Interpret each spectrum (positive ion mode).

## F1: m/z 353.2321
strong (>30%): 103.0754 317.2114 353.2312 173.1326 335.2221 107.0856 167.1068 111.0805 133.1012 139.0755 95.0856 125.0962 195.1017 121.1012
The ion is C20H33O5+. Confidence 1.00. RT 554 s.
Peak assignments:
- 95.0856 = C7H11+
- 103.0754 = C5H11O2+
- 107.0856 = C8H11+
- 111.0805 = C7H11O+
- 125.0962 = C8H13O+
- 139.0755 = C8H11O2+
- 173.1326 = C13H17+
- 195.1017 = C11H15O3+
- 317.2114 = C20H29O3+ loss of 2 H2O
- 335.2221 = C20H31O4+ loss of H2O
- 353.2312 = C20H33O5+ precursor

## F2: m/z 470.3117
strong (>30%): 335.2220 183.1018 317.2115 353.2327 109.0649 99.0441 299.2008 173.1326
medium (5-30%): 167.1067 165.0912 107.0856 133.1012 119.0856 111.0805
C25H44NO7+; most likely C25H40O7 as [M+NH4]+. No structure assigned. Confidence 0.90. RT 555 s.
Peak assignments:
- 99.0441 = C5H7O2+
- 107.0856 = C8H11+
- 109.0649 = C7H9O+
- 111.0805 = C7H11O+
- 119.0856 = C9H11+
- 173.1326 = C13H17+
- 183.1018 = C10H15O3+
- 335.2220 = C20H31O4+
- 353.2327 = C20H33O5+

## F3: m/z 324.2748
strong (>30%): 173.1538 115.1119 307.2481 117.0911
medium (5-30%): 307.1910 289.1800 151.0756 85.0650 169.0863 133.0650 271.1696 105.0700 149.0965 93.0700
C16H38NO5+; most likely C16H34O5 as [M+NH4]+. No structure assigned. Likely class: Organooxygen compounds. Confidence 0.97. RT 556 s.
Peak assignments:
- 85.0650 = C5H9O+
- 93.0700 = C7H9+
- 105.0700 = C8H9+
- 115.1119 = C7H15O+
- 117.0911 = C6H13O2+
- 173.1538 = C10H21O2+
- 307.2481 = C16H35O5+ loss of NH3
Chance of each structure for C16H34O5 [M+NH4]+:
- CCCCOCC(C)OCC(C)OCC(C)OCC(C)O 0.09
- 3-[3-[3-(3-butoxypropoxy)propoxy]propoxy]propan-1-ol, CCCCOCCCOCCCOCCCOCCCO 0.04
- none of these 0.87

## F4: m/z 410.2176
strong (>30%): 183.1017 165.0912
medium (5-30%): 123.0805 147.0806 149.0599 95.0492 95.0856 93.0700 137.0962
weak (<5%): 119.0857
C21H32NO7+; most likely C21H28O7 as [M+NH4]+. No structure assigned. Confidence 0.98. RT 559 s.
Peak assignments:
- 93.0700 = C7H9+
- 95.0492 = C6H7O+
- 95.0856 = C7H11+
- 119.0857 = C9H11+
- 137.0962 = C9H13O+
- 147.0806 = C10H11O+
- 149.0599 = C9H9O2+
- 183.1017 = C10H15O3+

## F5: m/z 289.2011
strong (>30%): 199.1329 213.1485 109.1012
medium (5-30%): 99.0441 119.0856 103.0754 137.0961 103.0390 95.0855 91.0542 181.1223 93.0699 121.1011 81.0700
C15H29O5+; most likely C15H28O5 as [M+H]+. No structure assigned. Confidence 0.94. RT 562 s.
Peak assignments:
- 81.0700 = C6H9+
- 91.0542 = C7H7+
- 93.0699 = C7H9+
- 95.0855 = C7H11+
- 99.0441 = C5H7O2+
- 103.0390 = C4H7O3+
- 103.0754 = C5H11O2+
- 109.1012 = C8H13+
- 119.0856 = C9H11+
- 137.0961 = C9H13O+
- 199.1329 = C11H19O3+ loss of C4H10O2
- 213.1485 = C12H21O3+ loss of C3H8O2

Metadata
Source given for the study: environmental samples
Acquired on: Q Exactive
Study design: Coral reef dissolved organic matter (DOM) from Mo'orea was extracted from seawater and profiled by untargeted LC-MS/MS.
Setting: coral reef, Mo'orea
Method: Q Exactive LC-MS/MS, PPL extract
Material: seawater DOM (PPL extract)
Study: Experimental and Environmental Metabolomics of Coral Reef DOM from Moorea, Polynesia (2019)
